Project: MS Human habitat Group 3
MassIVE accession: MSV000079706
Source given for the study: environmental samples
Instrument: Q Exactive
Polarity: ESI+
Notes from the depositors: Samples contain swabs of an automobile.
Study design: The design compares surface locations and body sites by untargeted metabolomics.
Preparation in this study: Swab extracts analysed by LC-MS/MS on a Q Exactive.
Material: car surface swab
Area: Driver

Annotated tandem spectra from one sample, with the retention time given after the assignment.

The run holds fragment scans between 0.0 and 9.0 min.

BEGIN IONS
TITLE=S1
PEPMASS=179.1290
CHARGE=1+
95.0608 259 C5H7N2+
97.0765 127 C5H9N2+
110.0716 230 C5H8N3+
112.0873 140 C5H10N3+
116.9721 123
122.0715 118 C6H8N3+
136.0869 209 C7H10N3+
137.0821 999 C6H9N4+
138.1024 215 C7H12N3+
179.1287 314 C9H15N4+ precursor
END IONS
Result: Composition C9H15N4+; not identified further. RT = 7.65 min

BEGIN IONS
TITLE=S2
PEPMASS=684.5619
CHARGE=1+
83.0861 98 C6H11+
85.1017 592 C6H13+
87.0446 133 C4H7O2+
89.0602 999
97.1016 145 C7H13+
111.1171 106 C8H15+
117.0912 252 C6H13O2+
131.1067 117 C7H15O2+
133.0860 156
177.1121 115
END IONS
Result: C36H78NO10+; most likely C36H74O10 as [M+NH4]+. No structure assigned. Class: Organooxygen compounds. RT = 6.07 min

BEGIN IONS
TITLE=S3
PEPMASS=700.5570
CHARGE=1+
83.0861 80 C6H11+
85.1017 418 C6H13+
87.0446 146 C4H7O2+
89.0602 999 C4H9O2+
97.1016 113 C7H13+
111.1171 73 C8H15+
117.0913 260 C6H13O2+
133.0860 300
177.1121 147 C8H17O4+
285.2786 88 C18H37O2+
END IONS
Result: C36H78NO11+; most likely C36H74O11 as [M+NH4]+. No structure assigned. Class: Organooxygen compounds. RT = 5.90 min.
Structure candidates for C36H74O11 [M+NH4]+, most likely first: CCCCCCCCCCCCCCCCOCCOCCOCCOCCOCCOCCOCCOCCOCCOCCO, p=0.50 | other, p=0.50

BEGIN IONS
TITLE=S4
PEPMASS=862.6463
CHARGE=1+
83.0861 45 C6H11+
85.1017 175 C6H13+
87.0446 166 C4H7O2+
89.0602 999 C4H9O2+
90.0634 41
97.1016 54 C7H13+
117.0913 121 C6H13O2+
133.0860 526
143.1067 112 C8H15O2+
177.1120 177 C8H17O4+
END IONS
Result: C43H92NO15+; most likely C43H88O15 as [M+NH4]+. No structure assigned. Class: Organooxygen compounds. RT = 5.82 min.
Structure candidates for C43H88O15 [M+NH4]+, most likely first: CCCCCCCCCCCCCCCOCCOCCOCCOCCOCCOCCOCCOCCOCCOCCOCCOCCOCCOCCO, p=0.30 | other, p=0.70

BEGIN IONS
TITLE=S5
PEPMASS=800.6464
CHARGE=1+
83.0862 121 C6H11+
85.1017 683 C6H13+
87.0446 156 C4H7O2+
89.0602 999
97.1016 173 C7H13+
111.1172 120 C8H15+
117.0912 400 C6H13O2+
133.0860 208
175.1328 160 C9H19O3+
301.2729 139 C18H37O3+
END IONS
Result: C42H90NO12+; most likely C42H86O12 as [M+NH4]+. No structure assigned. RT = 6.28 min.
Structure candidates for C42H86O12 [M+NH4]+, most likely first: CCCCCCCCCCCCCCOCC(C)OCC(C)OCC(C)OCC(C)OCC(C)OCC(C)OCCOCCOCCOCCOCCO, p=0.25 | other, p=0.75

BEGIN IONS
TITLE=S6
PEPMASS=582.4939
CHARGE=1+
85.1017 462 C6H13+
87.0446 96 C4H7O2+
89.0602 999
97.1016 108 C7H13+
117.0912 98 C6H13O2+
131.1067 157 C7H15O2+
133.0860 143
285.2784 147 C18H37O2+
315.2891 141 C19H39O3+
457.3491 104
END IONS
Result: C31H68NO8+; most likely C31H64O8 as [M+NH4]+. No structure assigned. Class: Organooxygen compounds. RT = 6.02 min

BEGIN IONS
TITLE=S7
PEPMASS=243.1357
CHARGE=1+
110.0726 102
120.0558 139 C6H6N3+
137.0837 83
161.0821 729 C8H9N4+
175.1002 97
179.0925 235
202.1086 999 C10H12N5+
220.1191 502
226.1800 422
243.1362 326 C12H15N6+ precursor
END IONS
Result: Composition C12H15N6+; not identified further. This ion alone may not settle the call. RT = 6.66 min

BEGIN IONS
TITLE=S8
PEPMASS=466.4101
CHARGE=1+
85.1017 442 C6H13+
87.0446 101 C4H7O2+
89.0602 999
97.1016 83 C7H13+
99.1172 63 C7H15+
131.1067 136 C7H15O2+
133.0860 217
257.2472 107
315.2892 120
449.3841 88 C25H53O6+
END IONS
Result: C25H56NO6+; most likely C25H52O6 as [M+NH4]+. No structure assigned. Class: Organooxygen compounds. RT = 5.85 min.
Structure candidates for C25H52O6 [M+NH4]+, most likely first: CCCCCCCCCCCCOCCOCCOCC(C)OCC(C)OCC(C)O (in silico), p=0.11 | CCCCCCCCCCCCOCC(C)OCC(C)OCC(C)OCCOCCO, p=0.06 | other, p=0.83

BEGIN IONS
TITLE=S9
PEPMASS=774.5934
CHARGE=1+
83.0861 43 C6H11+
85.1017 175 C6H13+
87.0446 112 C4H7O2+
89.0602 999 C4H9O2+
90.0635 44
97.1016 60 C7H13+
117.0913 108 C6H13O2+
133.0860 525
143.1067 75 C8H15O2+
177.1121 182 C8H17O4+
END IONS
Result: C39H84NO13+; most likely C39H80O13 as [M+NH4]+. No structure assigned. Class: Organooxygen compounds. RT = 5.85 min.
Structure candidates for C39H80O13 [M+NH4]+, most likely first: CCCCCCCCCCCCCCCOCCOCCOCCOCCOCCOCCOCCOCCOCCOCCOCCOCCO, p=0.49 | other, p=0.51

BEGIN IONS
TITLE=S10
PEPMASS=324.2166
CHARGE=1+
75.0453 108
85.0946 55
87.0453 97
115.0770 112
133.0877 79
149.0235 999 C8H5O3+
150.0282 93
206.9309 95
224.9417 97
229.1084 72
END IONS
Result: Composition C18H30NO4+; not identified further. Class: Benzene and substituted derivatives. RT = 8.07 min

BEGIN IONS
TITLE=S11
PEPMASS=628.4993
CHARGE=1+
85.1017 171 C6H13+
87.0446 89 C4H7O2+
89.0602 999 C4H9O2+
97.1016 52 C7H13+
117.0913 111 C6H13O2+
129.0911 57
133.0860 570
177.1121 181 C8H17O4+
285.2786 54 C18H37O2+
611.4730 53 C32H67O10+
END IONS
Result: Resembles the [M+NH4]+ spectrum of Polidocanol (CCCCCCCCCCCCOCCOCCOCCOCCOCCOCCOCCOCCOCCO, m/z 600.4681); the precursor differs by +C2H4. 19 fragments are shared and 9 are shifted. Likely C32H66O10, observed as [M+NH4]+. Likely change: C2H4 more (chain two carbons longer, or two methyls). The scaffold is a hypothesis. RT = 5.78 min

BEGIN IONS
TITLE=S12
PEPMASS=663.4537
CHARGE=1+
327.0775 235 C18H16O4P+
383.1402 404 C22H24O4P+
439.2029 602 C26H32O4P+
440.2060 212
495.2656 999 C30H40O4P+
496.2687 406
551.3284 485 C34H48O4P+
552.3317 210
607.3909 340 C38H56O4P+
608.3940 173
END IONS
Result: [M+H]+, C42H63O4P, C(C)(C)(C)c1ccc(OP(=O)(Oc2ccc(C(C)(C)C)cc2C(C)(C)C)Oc2ccc(C(C)(C)C)cc2C(C)(C)C)c(C(C)(C)C)c1, Tris(2,4-di-tert-butylphenyl)phosphate [level 2]. (Organic acids and derivatives / Organic phosphoric acids and derivatives). RT = 6.11 min

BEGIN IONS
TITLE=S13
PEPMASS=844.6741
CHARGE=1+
85.1017 419 C6H13+
87.0446 146 C4H7O2+
89.0602 999
97.1016 81 C7H13+
117.0912 294 C6H13O2+
131.1068 153 C7H15O2+
133.0859 179
175.1327 92 C9H19O3+
177.1121 105
257.2472 177 C16H33O2+
END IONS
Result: C44H94NO13+; most likely C44H90O13 as [M+NH4]+. No structure assigned. Class: Organooxygen compounds. RT = 6.23 min.
Structure candidates for C44H90O13 [M+NH4]+, most likely first: CCCCCCCCCCCCCCOCC(C)OCC(C)OCC(C)OCC(C)OCC(C)OCC(C)OCCOCCOCCOCCOCCOCCO, p=0.11 | other, p=0.89

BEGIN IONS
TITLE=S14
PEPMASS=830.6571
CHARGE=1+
83.0861 102 C6H11+
85.1017 477 C6H13+
87.0446 209 C4H7O2+
89.0602 999 C4H9O2+
97.1016 133 C7H13+
111.1172 75 C8H15+
117.0912 388 C6H13O2+
133.0860 294
161.1172 81 C8H17O3+
177.1121 150 C8H17O4+
END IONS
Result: C43H92NO13+; most likely C43H88O13 as [M+NH4]+. No structure assigned. Class: Organooxygen compounds. RT = 6.18 min

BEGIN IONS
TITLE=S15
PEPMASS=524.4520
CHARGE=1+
85.1017 490 C6H13+
87.0446 98 C4H7O2+
89.0602 999
97.1016 111 C7H13+
117.0912 90 C6H13O2+
131.1067 146 C7H15O2+
133.0860 145
183.2107 89 C13H27+
257.2472 97 C16H33O2+
315.2891 175
END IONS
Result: C28H62NO7+; most likely C28H58O7 as [M+NH4]+. No structure assigned. Class: Organooxygen compounds. RT = 5.93 min

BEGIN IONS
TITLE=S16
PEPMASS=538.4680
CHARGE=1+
83.0861 124 C6H11+
85.1017 639 C6H13+
87.0446 148 C4H7O2+
89.0602 999
97.1016 189 C7H13+
117.0912 130 C6H13O2+
133.0860 154
271.2629 145 C17H35O2+
329.3047 228
413.3232 157
END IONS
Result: C29H64NO7+; most likely C29H60O7 as [M+NH4]+. No structure assigned. Class: Organooxygen compounds. RT = 6.05 min

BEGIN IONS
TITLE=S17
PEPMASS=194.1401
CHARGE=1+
97.0764 339 C5H9N2+
109.0764 360 C6H9N2+
110.0717 489 C5H8N3+
111.0920 667 C6H11N2+
112.0873 999 C5H10N3+
136.0869 866 C7H10N3+
149.0819 431 C7H9N4+
153.1153 454
177.1133 510
194.1404 699 C9H16N5+ precursor
END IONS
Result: Composition C9H16N5+; not identified further. RT = 6.70 min

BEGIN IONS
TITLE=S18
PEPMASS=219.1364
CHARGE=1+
110.0716 870 C5H8N3+
111.0920 387 C6H11N2+
112.0873 809 C5H10N3+
136.0869 770 C7H10N3+
137.0821 999 C6H9N4+
161.0820 391 C8H9N4+
177.1133 798
178.1083 670 C8H12N5+
179.0926 777
219.1368 885 C10H15N6+ precursor
END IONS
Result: Composition C10H15N6+; not identified further. RT = 7.21 min

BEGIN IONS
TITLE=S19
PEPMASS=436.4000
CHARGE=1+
85.1017 557 C6H13+
89.0602 999
97.1014 85 C7H13+
99.1173 86 C7H15+
103.0756 157 C5H11O2+
117.0913 101 C6H13O2+
133.0860 367
195.1226 172 C8H19O5+
285.2783 110
419.3738 242 C24H51O5+
END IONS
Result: C24H54NO5+; most likely C24H50O5 as [M+NH4]+. No structure assigned. Class: Organooxygen compounds. RT = 6.00 min.
Structure candidates for C24H50O5 [M+NH4]+, most likely first: 2-[2-[2-(2-hexadecoxyethoxy)ethoxy]ethoxy]ethanol, CCCCCCCCCCCCCCCCOCCOCCOCCOCCO, p=0.43 | CCCCCCCCCCCCOCC(C)OCC(C)OCC(C)OCC(C)O, p=0.08 | CCCCCCCCCCCCCCCOCC(C)OCCOCCOCCO (in silico), p=0.03 | other, p=0.46
